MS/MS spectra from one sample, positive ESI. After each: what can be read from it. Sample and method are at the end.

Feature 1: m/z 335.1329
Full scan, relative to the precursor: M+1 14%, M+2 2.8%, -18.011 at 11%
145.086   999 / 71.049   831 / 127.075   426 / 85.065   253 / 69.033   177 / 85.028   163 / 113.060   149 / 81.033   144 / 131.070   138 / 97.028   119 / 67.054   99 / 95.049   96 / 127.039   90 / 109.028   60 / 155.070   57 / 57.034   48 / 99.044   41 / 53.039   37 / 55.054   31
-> Composition C14H23O9+; not identified further. Retention time: 272 s. CE 60.
Peaks: m/z 155.070 C8H11O3+; m/z 145.086 C7H13O3+; m/z 131.070 C6H11O3+; m/z 127.075 C7H11O2+; m/z 127.039 C6H7O3+; m/z 113.060 C6H9O2+; m/z 109.028 C6H5O2+; m/z 99.044 C5H7O2+; m/z 97.028 C5H5O2+; m/z 95.049 C6H7O+; m/z 85.065 C5H9O+; m/z 85.028 C4H5O2+; m/z 81.033 C5H5O+; m/z 71.049 C4H7O+; m/z 69.033 C4H5O+; m/z 67.054 C5H7+; m/z 57.034 C3H5O+

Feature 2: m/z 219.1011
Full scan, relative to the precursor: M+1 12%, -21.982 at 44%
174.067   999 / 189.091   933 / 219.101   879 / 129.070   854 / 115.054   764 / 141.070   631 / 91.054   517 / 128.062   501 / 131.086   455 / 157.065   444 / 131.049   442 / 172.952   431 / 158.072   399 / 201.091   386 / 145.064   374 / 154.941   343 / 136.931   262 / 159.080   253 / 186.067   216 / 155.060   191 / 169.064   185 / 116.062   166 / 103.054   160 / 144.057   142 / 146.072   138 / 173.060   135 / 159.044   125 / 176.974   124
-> Composition C13H15O3+; not identified further. Retention time: 272 s. CE 60.
Peaks: m/z 219.101 C13H15O3+ (precursor); m/z 201.091 C13H13O2+; m/z 189.091 C12H13O2+; m/z 186.067 C12H10O2+•; m/z 174.067 C11H10O2+•; m/z 173.060 C11H9O2+; m/z 169.064 C12H9O+; m/z 159.080 C11H11O+; m/z 159.044 C10H7O2+; m/z 158.072 C11H10O+•; m/z 157.065 C11H9O+; m/z 146.072 C10H10O+•; m/z 145.064 C10H9O+; m/z 144.057 C10H8O+•; m/z 141.070 C11H9+; m/z 131.086 C10H11+; m/z 131.049 C9H7O+; m/z 129.070 C10H9+; m/z 128.062 C10H8+•; m/z 116.062 C9H8+•; m/z 115.054 C9H7+; m/z 103.054 C8H7+; m/z 91.054 C7H7+

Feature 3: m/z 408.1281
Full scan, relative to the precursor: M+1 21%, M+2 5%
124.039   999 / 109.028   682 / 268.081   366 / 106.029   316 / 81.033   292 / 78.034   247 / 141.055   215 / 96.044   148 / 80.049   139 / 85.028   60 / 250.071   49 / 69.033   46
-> Composition C19H22NO9+; not identified further. Class: Organooxygen compounds. Retention time: 269 s. CE 60.
Peaks: m/z 268.081 C12H14NO6+; m/z 250.071 C12H12NO5+; m/z 141.055 C7H9O3+; m/z 124.039 C6H6NO2+; m/z 109.028 C6H5O2+; m/z 106.029 C6H4NO+; m/z 96.044 C5H6NO+; m/z 85.028 C4H5O2+; m/z 81.033 C5H5O+; m/z 80.049 C5H6N+; m/z 78.034 C5H4N+; m/z 69.033 C4H5O+

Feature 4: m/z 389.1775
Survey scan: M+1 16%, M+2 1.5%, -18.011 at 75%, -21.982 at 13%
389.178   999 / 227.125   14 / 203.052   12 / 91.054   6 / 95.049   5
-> Composition C16H30NaO9+; not identified further. Retention time: 273 s. CE 60.
Chance of each structure for C16H30O9 [M+Na]+: C=C(CCC(O)C(C)(C)OC1OC(CO)C(O)C(O)C1O)C(O)CO: 0.24; CC(C)C(=O)CC(COC1OC(CO)C(O)C(O)C1O)C(O)C(C)O: 0.05; 3-O-mannosyl-3,5-dihydrodecanoic acid, CCCCCC(O)CC(CC(=O)O)OC1OC(CO)C(O)C(O)C1O: 0.04; other: 0.67
Peaks: m/z 389.178 C16H30NaO9+ (precursor); m/z 227.125 C10H20NaO4+; m/z 203.052 C6H12NaO6+; m/z 95.049 C6H7O+; m/z 91.054 C7H7+

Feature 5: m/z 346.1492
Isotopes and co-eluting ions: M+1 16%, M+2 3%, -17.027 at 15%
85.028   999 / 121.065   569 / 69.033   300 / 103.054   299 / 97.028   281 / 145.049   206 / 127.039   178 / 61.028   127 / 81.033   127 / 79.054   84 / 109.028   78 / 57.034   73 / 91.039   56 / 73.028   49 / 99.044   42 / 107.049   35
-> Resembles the [M+NH4]+ spectrum of 2-[4-(2-hydroxyethyl)phenoxy]-6-(hydroxymethyl)oxane-3,4,5-triol (OCCc1ccc(OC2OC(CO)C(O)C(O)C2O)cc1, m/z 318.1547); the precursor differs by +CO. That gives C15H20O8 ([M+NH4]+). Treat the relationship as a lead only. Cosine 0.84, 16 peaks. Retention time: 269 s. CE 60.
Peaks: m/z 127.039 C6H7O3+; m/z 121.065 C8H9O+; m/z 109.028 C6H5O2+; m/z 103.054 C8H7+; m/z 99.044 C5H7O2+; m/z 97.028 C5H5O2+; m/z 91.039 C3H7O3+; m/z 85.028 C4H5O2+; m/z 81.033 C5H5O+; m/z 73.028 C3H5O2+; m/z 69.033 C4H5O+; m/z 61.028 C2H5O2+; m/z 57.034 C3H5O+

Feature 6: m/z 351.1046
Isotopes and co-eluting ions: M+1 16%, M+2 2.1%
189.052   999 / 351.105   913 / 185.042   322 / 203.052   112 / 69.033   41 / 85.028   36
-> C15H20NaO8+; most likely C15H20O8 as [M+Na]+. No structure assigned. Retention time: 269 s. CE 60.
Peaks: m/z 351.105 C15H20NaO8+ (precursor); m/z 203.052 C6H12NaO6+; m/z 189.052 C9H10NaO3+; m/z 185.042 C6H10NaO5+; m/z 69.033 C4H5O+

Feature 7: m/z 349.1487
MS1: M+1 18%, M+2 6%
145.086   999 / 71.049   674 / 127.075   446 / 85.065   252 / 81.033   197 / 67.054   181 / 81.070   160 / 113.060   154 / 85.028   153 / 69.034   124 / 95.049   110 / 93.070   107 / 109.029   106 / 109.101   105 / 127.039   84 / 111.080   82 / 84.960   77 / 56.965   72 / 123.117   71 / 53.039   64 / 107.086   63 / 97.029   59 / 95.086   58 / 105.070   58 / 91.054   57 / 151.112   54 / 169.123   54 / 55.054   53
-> Composition C15H25O9+; not identified further. Retention time: 273 s. CE 60.
Peaks: m/z 169.123 C10H17O2+; m/z 151.112 C10H15O+; m/z 145.086 C7H13O3+; m/z 127.075 C7H11O2+; m/z 127.039 C6H7O3+; m/z 123.117 C9H15+; m/z 113.060 C6H9O2+; m/z 111.080 C7H11O+; m/z 109.101 C8H13+; m/z 109.029 C6H5O2+; m/z 107.086 C8H11+; m/z 105.070 C8H9+; m/z 97.029 C5H5O2+; m/z 95.086 C7H11+; m/z 95.049 C6H7O+; m/z 93.070 C7H9+; m/z 91.054 C7H7+; m/z 85.065 C5H9O+; m/z 85.028 C4H5O2+; m/z 81.070 C6H9+; m/z 81.033 C5H5O+; m/z 71.049 C4H7O+; m/z 69.034 C4H5O+; m/z 67.054 C5H7+; m/z 55.054 C4H7+; m/z 53.039 C4H5+

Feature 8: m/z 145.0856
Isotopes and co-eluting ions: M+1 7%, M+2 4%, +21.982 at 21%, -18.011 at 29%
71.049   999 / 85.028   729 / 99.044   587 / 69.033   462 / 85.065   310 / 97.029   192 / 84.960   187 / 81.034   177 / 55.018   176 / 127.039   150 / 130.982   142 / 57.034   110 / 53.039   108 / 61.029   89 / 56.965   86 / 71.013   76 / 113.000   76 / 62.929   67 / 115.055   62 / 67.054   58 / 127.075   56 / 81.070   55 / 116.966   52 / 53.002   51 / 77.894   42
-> Composition C7H13O3+; not identified further. Retention time: 272 s. CE 60.
Peaks: m/z 127.075 C7H11O2+; m/z 99.044 C5H7O2+; m/z 97.029 C5H5O2+; m/z 85.065 C5H9O+; m/z 85.028 C4H5O2+; m/z 81.070 C6H9+; m/z 81.034 C5H5O+; m/z 71.049 C4H7O+; m/z 71.013 C3H3O2+; m/z 69.033 C4H5O+; m/z 67.054 C5H7+; m/z 61.029 C2H5O2+; m/z 57.034 C3H5O+; m/z 55.018 C3H3O+; m/z 53.039 C4H5+; m/z 53.002 C3HO+

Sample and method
Instrument: Thermo Q Exactive Orbitrap
Method: positive mode
Run type: pooled QC
Run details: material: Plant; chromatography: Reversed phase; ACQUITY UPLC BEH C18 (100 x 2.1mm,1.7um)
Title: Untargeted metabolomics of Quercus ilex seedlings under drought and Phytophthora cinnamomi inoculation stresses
